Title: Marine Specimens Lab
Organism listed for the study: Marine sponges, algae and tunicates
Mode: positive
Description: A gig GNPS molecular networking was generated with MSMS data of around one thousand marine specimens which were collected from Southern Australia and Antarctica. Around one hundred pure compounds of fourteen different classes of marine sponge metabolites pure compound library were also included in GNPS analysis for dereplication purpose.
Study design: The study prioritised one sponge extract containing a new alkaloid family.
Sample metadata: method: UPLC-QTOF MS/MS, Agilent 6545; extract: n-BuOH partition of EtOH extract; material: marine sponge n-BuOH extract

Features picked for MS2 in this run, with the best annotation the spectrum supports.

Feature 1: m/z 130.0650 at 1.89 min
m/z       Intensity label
50.016    3
51.023    44        C4H3+ loss of C5H5N
52.026    4
53.039    3
58.065    4
64.017    4         C4H2N+ loss of C5H6
75.024    3
76.016    2
77.039    100       C6H5+ loss of C3H3N
78.041    12
89.038    3
102.047   10
103.054   6         C8H7+ loss of HCN
128.052   2
Annotation: The ion is C9H8N+. Confidence 1.00.

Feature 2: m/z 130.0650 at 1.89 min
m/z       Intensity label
50.015    3
51.023    77        C4H3+ loss of C5H5N
58.065    8
63.023    3
66.047    2
77.039    100       C6H5+ loss of C3H3N
78.042    11
103.054   11        C8H7+ loss of HCN
Annotation: The ion is C9H8N+. Confidence 1.00.

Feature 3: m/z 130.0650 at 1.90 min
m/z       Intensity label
51.024    50        C4H3+ loss of C5H5N
53.039    4         C4H5+ loss of C5H3N
58.066    6
59.072    4
77.039    100       C6H5+ loss of C3H3N
78.041    5
101.041   2
103.054   10        C8H7+ loss of HCN
104.057   2
128.053   3
130.069   2
Annotation: The ion is C9H8N+. Confidence 1.00.

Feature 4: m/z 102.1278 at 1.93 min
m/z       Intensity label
51.024    42
58.066    100       C3H8N+ loss of C3H8
76.028    28
77.039    15
Annotation: C6H16N+; most likely C6H15N as [M+H]+. No structure assigned. Class: Organonitrogen compounds. Confidence 0.95.
Structure candidates for C6H15N [M+H]+, most likely first: Triethylamine, CCN(CC)CC, p=30%; 1,3-Dimethylbutylamine, CC(C)CC(C)N, p=10%; N,N-dimethylbutylamine, CCCCN(C)C, p=7%; not listed, p=53%

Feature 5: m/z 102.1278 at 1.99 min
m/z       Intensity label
50.013    15
51.024    13
58.064    100       C3H8N+ loss of C3H8
74.922    6
77.041    14
Annotation: C6H16N+; most likely C6H15N as [M+H]+. No structure assigned. Class: Organonitrogen compounds. Confidence 0.97.
Structure candidates for C6H15N [M+H]+, most likely first: Triethylamine, CCN(CC)CC, p=38%; 1,3-Dimethylbutylamine, CC(C)CC(C)N, p=11%; Dipropylamine, CCCNCCC, p=9%; not listed, p=42%

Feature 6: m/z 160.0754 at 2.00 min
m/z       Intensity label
51.023    6         C4H3+ loss of C6H7NO
53.038    5         C4H5+ loss of C6H5NO
55.932    3
58.065    22
60.079    5
65.040    5
66.046    5
77.038    23        C6H5+ loss of C4H5NO
78.046    5
79.051    3
84.959    2
87.927    4
89.039    17        C7H5+ loss of C3H5NO
90.048    19
91.052    36
92.056    14
100.890   4
103.055   21        C8H7+ loss of C2H3NO
115.051   11
117.057   19
118.063   6
121.102   4
128.046   7
130.023   5
130.064   100       C9H8N+ loss of CH2O
131.066   10
Annotation: C10H10NO+; most likely C10H9NO as [M+H]+. No structure assigned. Class: Indoles and derivatives. Confidence 0.97.
Structure candidates for C10H9NO [M+H]+, most likely first: Indole-3-acetaldehyde, O=CCc1c[nH]c2ccccc12, p=14%; not listed, p=86%

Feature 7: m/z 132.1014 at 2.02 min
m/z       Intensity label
55.935    4
56.943    6
58.066    100       C3H8N+ loss of C3H6O2
59.066    11
59.074    17
65.039    6         C5H5+ loss of CH9NO2
70.070    6
79.052    4
91.055    9
102.947   3
107.946   3
115.051   3
116.058   3
Annotation: C6H14NO2+; most likely C6H13NO2 as [M+H]+. No structure assigned. Confidence 0.97.

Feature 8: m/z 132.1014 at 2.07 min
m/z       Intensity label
51.022    12        C4H3+ loss of C2H11NO2
52.022    3
55.017    3
55.932    9
56.941    2
58.064    100       C3H8N+ loss of C3H6O2
59.071    14
60.080    9         C3H10N+ loss of C3H4O2
63.996    2
65.036    8
66.038    6
77.037    17
79.053    2
80.047    7
89.036    2
90.039    2
91.050    4
92.058    4
104.047   8
105.069   3
115.052   4
Annotation: The ion is C6H14NO2+. Class: Carboxylic acids and derivatives. Confidence 1.00.

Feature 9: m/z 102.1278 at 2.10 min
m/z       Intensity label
51.022    34
55.955    4
58.064    100       C3H8N+ loss of C3H8
59.070    2
74.919    38
77.037    23
Annotation: C6H16N+; most likely C6H15N as [M+H]+. No structure assigned. Class: Organonitrogen compounds. Confidence 0.92.
Structure candidates, most likely first: Triethylamine, CCN(CC)CC as [M+H]+, p=40%; trimethyl(propyl)azanium, CCC[N+](C)(C)C as [M]+, p=22%; N,N-dimethylbutylamine, CCCCN(C)C as [M+H]+, p=5%; diethyl(dimethyl)azanium, CC[N+](C)(C)CC as [M]+, p=4%; not listed, p=29%

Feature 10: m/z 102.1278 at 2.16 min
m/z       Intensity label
51.023    29
58.065    100       C3H8N+ loss of C3H8
72.078    11
74.917    9
77.040    29
Annotation: C6H16N+; most likely C6H15N as [M+H]+. No structure assigned. Confidence 0.92.
Structure candidates, most likely first: Triethylamine, CCN(CC)CC as [M+H]+, p=40%; trimethyl(propyl)azanium, CCC[N+](C)(C)C as [M]+, p=22%; N,N-dimethylbutylamine, CCCCN(C)C as [M+H]+, p=5%; diethyl(dimethyl)azanium, CC[N+](C)(C)CC as [M]+, p=4%; not listed, p=29%

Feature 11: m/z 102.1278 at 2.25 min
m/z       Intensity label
51.024    24
57.934    5
58.065    100       C3H8N+ loss of C3H8
77.036    20
Annotation: C6H16N+; most likely C6H15N as [M+H]+. No structure assigned. Class: Organonitrogen compounds. Confidence 0.92.
Structure candidates, most likely first: Triethylamine, CCN(CC)CC as [M+H]+, p=40%; trimethyl(propyl)azanium, CCC[N+](C)(C)C as [M]+, p=22%; N,N-dimethylbutylamine, CCCCN(C)C as [M+H]+, p=5%; diethyl(dimethyl)azanium, CC[N+](C)(C)CC as [M]+, p=4%; not listed, p=29%

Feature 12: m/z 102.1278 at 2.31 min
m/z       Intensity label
50.013    4
51.022    21
52.026    16
58.065    100       C3H8N+ loss of C3H8
77.038    8
Annotation: C6H16N+; most likely C6H15N as [M+H]+. No structure assigned. Confidence 0.97.
Structure candidates for C6H15N [M+H]+, most likely first: Triethylamine, CCN(CC)CC, p=38%; 1,3-Dimethylbutylamine, CC(C)CC(C)N, p=12%; Dipropylamine, CCCNCCC, p=10%; not listed, p=40%

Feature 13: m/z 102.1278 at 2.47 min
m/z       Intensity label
51.023    71
58.067    100       C3H8N+ loss of C3H8
60.986    12
72.080    50        C4H10N+ loss of C2H6
Annotation: C6H16N+; most likely C6H15N as [M+H]+. No structure assigned. Confidence 0.98.
Structure candidates for C6H15N [M+H]+, most likely first: Triethylamine, CCN(CC)CC, p=38%; hexylamine, CCCCCCN, p=12%; N,N-dimethylbutylamine, CCCCN(C)C, p=11%; not listed, p=39%

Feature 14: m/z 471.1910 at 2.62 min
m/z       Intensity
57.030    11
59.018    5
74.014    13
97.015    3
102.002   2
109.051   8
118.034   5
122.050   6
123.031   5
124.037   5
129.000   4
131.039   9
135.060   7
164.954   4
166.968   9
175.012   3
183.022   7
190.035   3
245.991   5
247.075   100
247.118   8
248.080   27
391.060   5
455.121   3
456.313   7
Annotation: Unassigned.

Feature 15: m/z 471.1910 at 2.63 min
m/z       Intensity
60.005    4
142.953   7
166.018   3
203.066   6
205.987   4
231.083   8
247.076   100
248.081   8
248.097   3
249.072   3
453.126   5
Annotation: No annotation.

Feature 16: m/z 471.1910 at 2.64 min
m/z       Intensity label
57.038    7
99.041    5
101.056   11
107.081   4         C3H11N2O2+
127.122   6         C7H15N2+
133.069   3
145.097   16        C6H13N2O2+
193.039   15
201.115   11        C8H14FN4O+
208.047   6
247.132   100
248.118   16
276.048   6         C9H6N7O4+ loss of C12H18FN
453.178   4         C21H22FN8O3+ loss of H2O
456.349   5
Annotation: C21H24FN8O4+ fits the precursor and fragments; [M+H]+ of C21H23FN8O4. Structure not assigned.

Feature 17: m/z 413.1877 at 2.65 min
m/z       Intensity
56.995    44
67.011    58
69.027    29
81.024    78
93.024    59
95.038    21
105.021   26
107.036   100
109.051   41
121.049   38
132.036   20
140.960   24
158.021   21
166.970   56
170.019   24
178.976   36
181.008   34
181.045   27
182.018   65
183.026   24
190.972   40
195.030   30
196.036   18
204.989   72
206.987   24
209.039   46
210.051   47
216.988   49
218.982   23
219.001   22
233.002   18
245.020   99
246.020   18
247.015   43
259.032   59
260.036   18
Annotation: No confident match or formula.

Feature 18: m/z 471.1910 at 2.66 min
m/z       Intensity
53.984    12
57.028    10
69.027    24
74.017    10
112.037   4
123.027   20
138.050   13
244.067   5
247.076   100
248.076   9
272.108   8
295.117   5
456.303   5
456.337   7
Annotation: Not annotated.
